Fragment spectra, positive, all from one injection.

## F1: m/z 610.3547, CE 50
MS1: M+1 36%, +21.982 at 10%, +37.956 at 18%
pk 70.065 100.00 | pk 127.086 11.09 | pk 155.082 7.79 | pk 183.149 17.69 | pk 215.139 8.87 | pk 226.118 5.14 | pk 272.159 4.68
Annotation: The ion is C28H48N7O8+. Estimated probability 0.98. tR 4.8 min.
Fragment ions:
  70.065 C4H8N+
  127.086 C6H11N2O+
  155.082 C7H11N2O2+
  183.149 C10H19N2O+
  215.139 C10H19N2O3+
  226.118 C10H16N3O3+

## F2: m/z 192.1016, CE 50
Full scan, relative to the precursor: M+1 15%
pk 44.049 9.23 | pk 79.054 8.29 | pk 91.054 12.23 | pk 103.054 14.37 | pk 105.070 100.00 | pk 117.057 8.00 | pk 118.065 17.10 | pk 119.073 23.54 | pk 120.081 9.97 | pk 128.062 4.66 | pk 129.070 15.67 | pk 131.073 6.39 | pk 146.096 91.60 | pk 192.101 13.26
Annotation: The ion is C11H14NO2+. Estimated probability 1.00. tR 4.8 min.
Fragment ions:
  44.049 C2H6N+ loss of C9H8O2
  79.054 C6H7+ loss of C5H7NO2
  91.054 C7H7+ loss of C4H7NO2
  103.054 C8H7+ loss of C3H7NO2
  105.070 C8H9+ loss of C3H5NO2
  118.065 C8H8N+ loss of C3H6O2
  119.073 C8H9N+•
  120.081 C8H10N+ loss of C3H4O2
  129.070 C10H9+ loss of CH5NO2
  146.096 C10H12N+ loss of CH2O2
  192.101 C11H14NO2+ precursor

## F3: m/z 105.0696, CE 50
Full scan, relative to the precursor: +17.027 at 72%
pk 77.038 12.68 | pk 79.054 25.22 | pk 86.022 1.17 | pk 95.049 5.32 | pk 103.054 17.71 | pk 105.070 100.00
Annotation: The ion is C8H9+. May be an in-source fragment. Estimated probability 1.00. tR 5.0 min.
Fragment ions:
  77.038 C6H5+ loss of C2H4
  79.054 C6H7+ loss of C2H2
  105.070 C8H9+ precursor

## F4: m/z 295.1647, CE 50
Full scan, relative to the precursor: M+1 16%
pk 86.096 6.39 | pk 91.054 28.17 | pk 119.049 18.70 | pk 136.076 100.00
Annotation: The ion is C15H23N2O4+. Estimated probability 1.00. tR 4.6 min.
Fragment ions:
  86.096 C5H12N+
  91.054 C7H7+
  119.049 C8H7O+ loss of C7H16N2O3
  136.076 C8H10NO+ loss of C7H13NO3

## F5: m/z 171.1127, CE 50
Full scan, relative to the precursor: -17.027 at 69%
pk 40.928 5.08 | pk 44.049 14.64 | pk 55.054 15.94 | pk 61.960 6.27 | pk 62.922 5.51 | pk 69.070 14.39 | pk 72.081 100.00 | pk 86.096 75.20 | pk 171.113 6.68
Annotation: The ion is C8H15N2O2+. Estimated probability 1.00. tR 5.0 min.
Fragment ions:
  44.049 C2H6N+ loss of C6H9NO2
  55.054 C4H7+ loss of C4H8N2O2
  69.070 C5H9+ loss of C3H6N2O2
  72.081 C4H10N+ loss of C4H5NO2
  86.096 C5H12N+ loss of C3H3NO2
  171.113 C8H15N2O2+ precursor

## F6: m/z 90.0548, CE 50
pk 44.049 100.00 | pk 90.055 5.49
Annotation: The ion is C3H8NO2+. May be an in-source fragment. Estimated probability 1.00. tR 4.9 min.
Fragment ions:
  44.049 C2H6N+ loss of CH2O2
  90.055 C3H8NO2+ precursor

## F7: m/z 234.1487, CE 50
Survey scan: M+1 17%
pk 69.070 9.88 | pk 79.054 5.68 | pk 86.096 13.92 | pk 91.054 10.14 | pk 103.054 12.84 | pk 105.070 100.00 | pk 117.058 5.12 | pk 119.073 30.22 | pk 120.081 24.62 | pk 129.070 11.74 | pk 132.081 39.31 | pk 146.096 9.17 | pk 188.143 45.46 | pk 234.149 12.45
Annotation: The ion is C14H20NO2+. Estimated probability 1.00. tR 4.9 min.
Fragment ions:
  69.070 C5H9+ loss of C9H11NO2
  79.054 C6H7+ loss of C8H13NO2
  86.096 C5H12N+ loss of C9H8O2
  91.054 C7H7+ loss of C7H13NO2
  103.054 C8H7+ loss of C6H13NO2
  105.070 C8H9+ loss of C6H11NO2
  119.073 C8H9N+•
  120.081 C8H10N+ loss of C6H10O2
  129.070 C10H9+ loss of C4H11NO2
  132.081 C9H10N+ loss of C5H10O2
  146.096 C10H12N+ loss of C4H8O2
  188.143 C13H18N+ loss of CH2O2
  234.149 C14H20NO2+ precursor

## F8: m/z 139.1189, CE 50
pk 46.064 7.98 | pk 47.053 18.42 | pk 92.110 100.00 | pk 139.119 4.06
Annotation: Not annotated. tR 5.0 min.

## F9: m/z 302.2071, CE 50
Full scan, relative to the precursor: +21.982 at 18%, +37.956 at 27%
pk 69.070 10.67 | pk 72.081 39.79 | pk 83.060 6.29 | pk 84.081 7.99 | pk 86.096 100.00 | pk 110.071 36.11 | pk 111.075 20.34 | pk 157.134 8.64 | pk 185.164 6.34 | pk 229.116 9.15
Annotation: Ion C14H28N3O4+, likely [M+H]+ of C14H27N3O4; structure open. Estimated probability 0.99. tR 4.6 min.
Fragment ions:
  69.070 C5H9+
  72.081 C4H10N+
  83.060 C4H7N2+
  84.081 C5H10N+
  86.096 C5H12N+
  110.071 C5H8N3+ loss of C9H20O4
  157.134 C8H17N2O+ loss of C6H11NO3
  185.164 C10H21N2O+ loss of C4H7NO3

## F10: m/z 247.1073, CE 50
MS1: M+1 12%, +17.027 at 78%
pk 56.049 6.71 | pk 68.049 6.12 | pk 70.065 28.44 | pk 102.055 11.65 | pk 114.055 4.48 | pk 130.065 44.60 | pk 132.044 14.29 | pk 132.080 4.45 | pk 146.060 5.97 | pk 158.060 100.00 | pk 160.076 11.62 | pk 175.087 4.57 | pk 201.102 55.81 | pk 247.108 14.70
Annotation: Ion C13H15N2O3+, likely [M+H]+ of C13H14N2O3; structure open. Class: Carboxylic acids and derivatives. Estimated probability 0.97. tR 4.8 min.
Fragment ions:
  56.049 C3H6N+ loss of C10H9NO3
  68.049 C4H6N+ loss of C9H9NO3
  70.065 C4H8N+ loss of C9H7NO3
  102.055 C4H8NO2+ loss of C9H7NO
  114.055 C5H8NO2+ loss of C8H7NO
  130.065 C9H8N+ loss of C4H7NO3
  132.044 C8H6NO+ loss of C5H9NO2
  132.080 C9H10N+ loss of C4H5NO3
  146.060 C9H8NO+ loss of C4H7NO2
  158.060 C10H8NO+ loss of C3H7NO2
  160.076 C10H10NO+ loss of C3H5NO2
  175.087 C10H11N2O+ loss of C3H4O2
  201.102 C12H13N2O+ loss of CH2O2
  247.108 C13H15N2O3+ precursor
Chance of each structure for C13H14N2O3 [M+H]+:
  CC1NC(C(=O)O)CC12C(=O)Nc1ccccc12 (in silico), p=10%
  CC1NC(C)C2(OC1=O)C(=O)Nc1ccccc12 (in silico), p=3%
  other, p=87%

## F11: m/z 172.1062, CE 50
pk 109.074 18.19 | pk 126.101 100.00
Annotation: Not annotated. tR 4.7 min.

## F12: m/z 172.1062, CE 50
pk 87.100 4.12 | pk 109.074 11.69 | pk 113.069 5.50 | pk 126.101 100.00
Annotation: Not annotated. tR 4.9 min.

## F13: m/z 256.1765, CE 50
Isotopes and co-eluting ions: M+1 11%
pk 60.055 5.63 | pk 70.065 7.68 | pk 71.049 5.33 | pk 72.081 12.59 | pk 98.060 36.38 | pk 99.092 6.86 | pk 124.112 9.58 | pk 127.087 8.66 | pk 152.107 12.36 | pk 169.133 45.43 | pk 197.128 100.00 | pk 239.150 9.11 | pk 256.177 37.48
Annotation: The ion is C11H22N5O2+. Class: Carboxylic acids and derivatives. Estimated probability 0.99. tR 4.9 min.
Fragment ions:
  70.065 C4H8N+ loss of C7H14N4O2
  71.049 C4H7O+ loss of C7H15N5O
  72.081 C4H10N+ loss of C7H12N4O2
  98.060 C5H8NO+ loss of C6H14N4O
  99.092 C5H11N2+ loss of C6H11N3O2
  124.112 C8H14N+ loss of C3H8N4O2
  127.087 C6H11N2O+ loss of C5H11N3O
  152.107 C9H14NO+ loss of C2H8N4O
  169.133 C9H17N2O+ loss of C2H5N3O
  197.128 C10H17N2O2+ loss of CH5N3
  239.150 C11H19N4O2+ loss of NH3
  256.177 C11H22N5O2+ precursor

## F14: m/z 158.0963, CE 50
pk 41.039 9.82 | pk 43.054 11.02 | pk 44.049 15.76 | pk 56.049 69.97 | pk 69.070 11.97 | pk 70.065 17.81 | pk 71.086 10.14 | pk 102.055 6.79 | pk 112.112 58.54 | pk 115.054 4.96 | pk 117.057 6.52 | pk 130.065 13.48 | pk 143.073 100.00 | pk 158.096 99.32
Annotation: The ion is C11H12N+. May be an in-source fragment. Estimated probability 1.00. tR 4.9 min.
Fragment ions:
  41.039 C3H5+ loss of C8H7N
  43.054 C3H7+ loss of C8H5N
  44.049 C2H6N+ loss of C9H6
  56.049 C3H6N+ loss of C8H6
  69.070 C5H9+ loss of C6H3N
  70.065 C4H8N+ loss of C7H4
  115.054 C9H7+ loss of C2H5N
  130.065 C9H8N+ loss of C2H4
  143.073 C10H9N+•
  158.096 C11H12N+ precursor

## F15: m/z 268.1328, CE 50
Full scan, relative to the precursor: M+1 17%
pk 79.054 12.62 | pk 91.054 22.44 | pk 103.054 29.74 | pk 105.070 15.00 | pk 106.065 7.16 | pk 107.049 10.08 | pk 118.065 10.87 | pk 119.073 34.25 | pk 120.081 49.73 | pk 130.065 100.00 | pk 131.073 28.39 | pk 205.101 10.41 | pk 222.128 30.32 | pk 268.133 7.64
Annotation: The ion is C17H18NO2+. Estimated probability 1.00. tR 4.8 min.
Fragment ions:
  79.054 C6H7+ loss of C11H11NO2
  91.054 C7H7+ loss of C10H11NO2
  103.054 C8H7+ loss of C9H11NO2
  105.070 C8H9+ loss of C9H9NO2
  106.065 C7H8N+ loss of C10H10O2
  107.049 C7H7O+ loss of C10H11NO
  118.065 C8H8N+ loss of C9H10O2
  119.073 C8H9N+•
  120.081 C8H10N+ loss of C9H8O2
  130.065 C9H8N+ loss of C8H10O2
  131.073 C9H9N+•
  205.101 C16H13+ loss of CH5NO2
  222.128 C16H16N+ loss of CH2O2
  268.133 C17H18NO2+ precursor
Chance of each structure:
  O=C(O)C(Cc1ccccc1)NCC(O)c1ccccc1 as [M+H-H2O]+ (in silico), p=17%
  2-(1,3-dihydroisoindol-2-yl)-3-phenylpropanoic acid, O=C(O)C(Cc1ccccc1)N1Cc2ccccc2C1 as [M+H]+, p=9%
  other, p=74%

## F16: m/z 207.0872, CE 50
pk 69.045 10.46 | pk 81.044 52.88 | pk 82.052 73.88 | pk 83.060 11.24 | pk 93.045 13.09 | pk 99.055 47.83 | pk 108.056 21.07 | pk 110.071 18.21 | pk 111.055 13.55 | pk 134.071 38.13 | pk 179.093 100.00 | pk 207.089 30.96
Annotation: The ion is C9H11N4O2+. Estimated probability 0.99. tR 4.6 min.
Fragment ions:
  69.045 C3H5N2+ loss of C6H6N2O2
  81.044 C4H5N2+ loss of C5H6N2O2
  83.060 C4H7N2+ loss of C5H4N2O2
  93.045 C5H5N2+ loss of C4H6N2O2
  99.055 C4H7N2O+ loss of C5H4N2O
  108.056 C5H6N3+ loss of C4H5NO2
  110.071 C5H8N3+ loss of C4H3NO2
  111.055 C5H7N2O+ loss of C4H4N2O
  134.071 C7H8N3+ loss of C2H3NO2
  179.093 C8H11N4O+ loss of CO
  207.089 C9H11N4O2+ precursor

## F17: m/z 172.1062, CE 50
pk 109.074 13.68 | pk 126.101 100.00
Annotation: No annotation. tR 4.6 min.

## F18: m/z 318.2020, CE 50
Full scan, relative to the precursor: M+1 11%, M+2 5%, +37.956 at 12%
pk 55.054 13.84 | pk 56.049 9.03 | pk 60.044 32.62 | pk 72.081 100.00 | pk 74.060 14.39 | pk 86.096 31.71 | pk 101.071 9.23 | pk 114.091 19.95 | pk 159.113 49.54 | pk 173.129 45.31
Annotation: Ion C14H28N3O5+, likely [M+H]+ of C14H27N3O5; structure open. Estimated probability 1.00. tR 4.6 min.
Fragment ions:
  55.054 C4H7+
  56.049 C3H6N+
  60.044 C2H6NO+
  72.081 C4H10N+
  74.060 C3H8NO+
  86.096 C5H12N+
  101.071 C4H9N2O+
  114.091 C6H12NO+
  159.113 C7H15N2O2+ loss of C7H13NO3
  173.129 C8H17N2O2+ loss of C6H11NO3
Chance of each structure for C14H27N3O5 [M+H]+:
  Ser-Val-Leu, CC(C)CC(NC(=O)C(NC(=O)C(N)CO)C(C)C)C(=O)O, p=12%
  Ser-Leu-Val, CC(C)CC(NC(=O)C(N)CO)C(=O)NC(C(=O)O)C(C)C, p=6%
  Ser-Val-Ile, CCC(C)C(NC(=O)C(NC(=O)C(N)CO)C(C)C)C(=O)O, p=4%
  other, p=78%

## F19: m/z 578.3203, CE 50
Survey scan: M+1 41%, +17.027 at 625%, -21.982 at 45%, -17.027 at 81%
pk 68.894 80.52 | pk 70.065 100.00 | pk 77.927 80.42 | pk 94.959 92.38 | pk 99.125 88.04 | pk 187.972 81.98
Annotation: Not annotated. tR 4.7 min.

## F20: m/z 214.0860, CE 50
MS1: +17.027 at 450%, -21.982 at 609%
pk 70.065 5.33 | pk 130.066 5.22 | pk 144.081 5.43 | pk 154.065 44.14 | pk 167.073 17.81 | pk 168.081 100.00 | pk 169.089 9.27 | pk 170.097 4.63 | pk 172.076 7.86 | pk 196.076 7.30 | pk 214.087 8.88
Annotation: Ion C13H12NO2+, likely [M+H]+ of C13H11NO2; structure open. Estimated probability 0.94. tR 4.8 min.
Fragment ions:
  130.066 C9H8N+ loss of C4H4O2
  144.081 C10H10N+ loss of C3H2O2
  154.065 C11H8N+ loss of C2H4O2
  167.073 C12H9N+•
  168.081 C12H10N+ loss of CH2O2
  170.097 C12H12N+ loss of CO2
  172.076 C11H10NO+ loss of C2H2O
  196.076 C13H10NO+ loss of H2O
  214.087 C13H12NO2+ precursor
Chance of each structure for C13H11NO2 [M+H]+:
  5-(1H-indol-3-yl)penta-2,4-dienoic acid, O=C(O)C=CC=Cc1c[nH]c2ccccc12, p=7%
  2-(3H-pyrrolo[1,2-a]indol-3-yl)acetic acid, O=C(O)CC1C=Cn2c1cc1ccccc12, p=5%
  other, p=88%

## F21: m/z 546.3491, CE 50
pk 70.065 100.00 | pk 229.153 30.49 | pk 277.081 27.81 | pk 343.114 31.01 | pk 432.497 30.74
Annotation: Unknown. tR 4.7 min.

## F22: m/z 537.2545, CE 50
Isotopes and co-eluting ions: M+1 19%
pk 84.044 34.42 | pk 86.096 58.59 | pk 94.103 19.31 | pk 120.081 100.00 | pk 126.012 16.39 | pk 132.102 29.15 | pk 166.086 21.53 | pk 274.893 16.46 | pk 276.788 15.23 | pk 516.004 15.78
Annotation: Ion C25H37N4O9+, likely [M+H]+ of C25H36N4O9; structure open. Class: Polypeptides. Estimated probability 0.93. tR 4.8 min.
Fragment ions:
  84.044 C4H6NO+
  86.096 C5H12N+
  120.081 C8H10N+
  132.102 C6H14NO2+
  166.086 C9H12NO2+
Chance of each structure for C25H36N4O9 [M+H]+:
  CCC(C)C(NC(=O)C(CCC(=O)O)NC(=O)C(CCC(=O)O)NC(=O)C(N)Cc1ccccc1)C(=O)O, p=17%
  other, p=83%

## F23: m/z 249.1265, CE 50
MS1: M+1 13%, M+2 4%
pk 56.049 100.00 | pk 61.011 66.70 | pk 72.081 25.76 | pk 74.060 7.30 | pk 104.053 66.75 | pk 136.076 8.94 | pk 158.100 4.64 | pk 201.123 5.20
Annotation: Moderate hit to met-val, CSCCC(N)C(=O)NC(C(=O)O)C(C)C; C10H20N2O3S as [M+H]+. The formula is firmer than the structure. tR 4.6 min.
Fragment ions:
  56.049 C3H6N+ loss of C7H15NO3S
  61.011 C2H5S+ loss of C8H16N2O3
  72.081 C4H10N+ loss of C6H11NO3S
  74.060 C3H8NO+ loss of C7H13NO2S
  104.053 C4H10NS+ loss of C6H11NO3
  136.076 C8H10NO+ loss of C2H11NO2S
  158.100 C8H16NS+ loss of C2H5NO3
  201.123 C9H17N2O3+ loss of CH4S

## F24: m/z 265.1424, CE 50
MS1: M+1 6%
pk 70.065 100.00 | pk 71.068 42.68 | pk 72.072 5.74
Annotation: No annotation. tR 4.8 min.

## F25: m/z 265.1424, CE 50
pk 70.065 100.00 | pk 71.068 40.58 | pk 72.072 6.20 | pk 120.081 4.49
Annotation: No annotation. tR 4.8 min.

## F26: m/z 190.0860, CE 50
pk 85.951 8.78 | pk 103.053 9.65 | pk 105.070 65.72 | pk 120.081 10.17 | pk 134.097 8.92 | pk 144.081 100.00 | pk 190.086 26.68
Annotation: Ion C11H12NO2+, likely [M+H]+ of C11H11NO2; structure open. Estimated probability 0.90. tR 4.8 min.
Fragment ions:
  103.053 C8H7+ loss of C3H5NO2
  105.070 C8H9+ loss of C3H3NO2
  120.081 C8H10N+ loss of C3H2O2
  134.097 C9H12N+ loss of C2O2
  144.081 C10H10N+ loss of CH2O2
  190.086 C11H12NO2+ precursor
Chance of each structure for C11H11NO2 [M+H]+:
  2-(ethynylamino)-3-phenylpropanoic acid, C#CNC(Cc1ccccc1)C(=O)O, p=13%
  other, p=87%

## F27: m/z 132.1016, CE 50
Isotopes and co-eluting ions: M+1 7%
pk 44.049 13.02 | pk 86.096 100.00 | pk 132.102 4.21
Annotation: The ion is C6H14NO2+. May be an in-source fragment. Estimated probability 1.00. tR 5.0 min.
Fragment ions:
  44.049 C2H6N+ loss of C4H8O2
  86.096 C5H12N+ loss of CH2O2
  132.102 C6H14NO2+ precursor

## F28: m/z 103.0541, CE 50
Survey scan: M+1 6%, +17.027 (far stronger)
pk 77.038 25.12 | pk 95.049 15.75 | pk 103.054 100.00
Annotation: The ion is C8H7+. Estimated probability 1.00. tR 4.7 min.
Fragment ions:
  77.038 C6H5+ loss of C2H2
  103.054 C8H7+ precursor

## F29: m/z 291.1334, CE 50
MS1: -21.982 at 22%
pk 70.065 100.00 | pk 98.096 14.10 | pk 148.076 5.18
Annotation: Ion C15H19N2O4+, likely [M+H]+ of C15H18N2O4; structure open. Estimated probability 0.97. tR 4.9 min.
Fragment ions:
  70.065 C4H8N+
  98.096 C6H12N+ loss of C9H7NO4
  148.076 C9H10NO+ loss of C6H9NO3

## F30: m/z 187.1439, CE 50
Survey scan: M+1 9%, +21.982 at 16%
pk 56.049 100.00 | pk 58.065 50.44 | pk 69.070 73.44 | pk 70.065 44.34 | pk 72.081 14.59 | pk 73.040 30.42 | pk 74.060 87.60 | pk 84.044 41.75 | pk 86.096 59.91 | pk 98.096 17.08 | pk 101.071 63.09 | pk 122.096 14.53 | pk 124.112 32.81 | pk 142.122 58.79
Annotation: The ion is C9H19N2O2+. Estimated probability 0.99. tR 4.6 min.
Fragment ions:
  56.049 C3H6N+ loss of C6H13NO2
  58.065 C3H8N+ loss of C6H11NO2
  69.070 C5H9+ loss of C4H10N2O2
  70.065 C4H8N+ loss of C5H11NO2
  72.081 C4H10N+ loss of C5H9NO2
  73.040 C2H5N2O+ loss of C7H14O
  74.060 C3H8NO+ loss of C6H11NO
  84.044 C4H6NO+ loss of C5H13NO
  86.096 C5H12N+ loss of C4H7NO2
  98.096 C6H12N+ loss of C3H7NO2
  101.071 C4H9N2O+ loss of C5H10O
  122.096 C8H12N+ loss of CH7NO2
  124.112 C8H14N+ loss of CH5NO2
  142.122 C8H16NO+ loss of CH3NO

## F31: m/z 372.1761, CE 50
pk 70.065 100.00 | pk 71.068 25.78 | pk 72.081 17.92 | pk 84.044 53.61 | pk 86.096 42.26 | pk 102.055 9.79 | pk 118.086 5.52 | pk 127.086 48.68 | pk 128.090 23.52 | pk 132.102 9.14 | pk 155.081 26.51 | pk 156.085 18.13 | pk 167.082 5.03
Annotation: The ion is C16H26N3O7+. Estimated probability 0.95. tR 5.0 min.
Fragment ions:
  70.065 C4H8N+
  72.081 C4H10N+
  84.044 C4H6NO+
  86.096 C5H12N+
  102.055 C4H8NO2+
  118.086 C5H12NO2+
  127.086 C6H11N2O+
  132.102 C6H14NO2+
  155.081 C7H11N2O2+
  167.082 C8H11N2O2+

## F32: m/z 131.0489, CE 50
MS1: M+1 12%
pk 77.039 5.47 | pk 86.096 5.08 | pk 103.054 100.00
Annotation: The ion is C9H7O+. Estimated probability 1.00. tR 4.8 min.
Fragment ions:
  77.039 C6H5+ loss of C3H2O
  103.054 C8H7+ loss of CO

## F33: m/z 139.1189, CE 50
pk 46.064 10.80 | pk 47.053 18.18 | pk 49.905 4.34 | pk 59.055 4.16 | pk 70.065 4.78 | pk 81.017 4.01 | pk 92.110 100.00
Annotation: Unassigned. tR 4.8 min.

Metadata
Organism or sample type: Escherichia coli
MS platform: Thermo Orbitrap Exploris 240
Sample metadata: strain: clinical isolate; time: 0 h; material: culture supernatant; dose: 4x MIC
Project: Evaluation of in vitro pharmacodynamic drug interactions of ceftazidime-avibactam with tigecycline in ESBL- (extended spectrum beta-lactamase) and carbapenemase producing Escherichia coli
